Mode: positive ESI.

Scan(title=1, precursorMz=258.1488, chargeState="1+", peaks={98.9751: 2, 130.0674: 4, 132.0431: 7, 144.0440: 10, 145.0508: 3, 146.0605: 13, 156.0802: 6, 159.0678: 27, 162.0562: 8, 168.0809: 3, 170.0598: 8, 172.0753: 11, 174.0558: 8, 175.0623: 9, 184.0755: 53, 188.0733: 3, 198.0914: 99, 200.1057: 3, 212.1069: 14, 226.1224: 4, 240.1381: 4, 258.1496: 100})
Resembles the [M+H]+ spectrum of HMHQ-N-oxide:db (CCCCC=CCc1c(C)c(O)c2ccccc2[n+]1[O-], m/z 272.1645); the precursor differs by -CH2. (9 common, 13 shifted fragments) Formula C16H19NO2, [M+H]+. The scaffold is a hypothesis. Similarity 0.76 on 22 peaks. tR 5.0 min.
Peak formulas, by exact mass: m/z 144.0440 C9H6NO+ | m/z 146.0605 C9H8NO+ | m/z 159.0678 C10H9NO+• | m/z 170.0598 C11H8NO+ | m/z 172.0753 C11H10NO+ | m/z 184.0755 C12H10NO+ | m/z 198.0914 C13H12NO+ | m/z 212.1069 C14H14NO+ | m/z 226.1224 C15H16NO+ | m/z 240.1381 C16H18NO+ | m/z 258.1496 C16H20NO2+ precursor

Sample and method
Sample origin: Pseudomonas aeruginosa
Acquired on: impact HD
Study design: Seven Pseudomonas aeruginosa strains (two lab strains and five cystic fibrosis clinical isolates) were grown in dialyzed mucin artificial sputum medium (SCFM2) and profiled by LC-MS/MS. The aim was to compare secondary metabolite production across strains, such as acyl putrescines, rhamnolipids and phenazines.
This injection: strain: PAO1; extract: ethyl acetate:methanol 1:1; time: 48 h; medium: dialyzed bovine submaxillary mucin SCFM2 artificial sputum medium; origin: laboratory strain
Study: Pseudomonas aeruginosa Strains in dBSM SCFM2
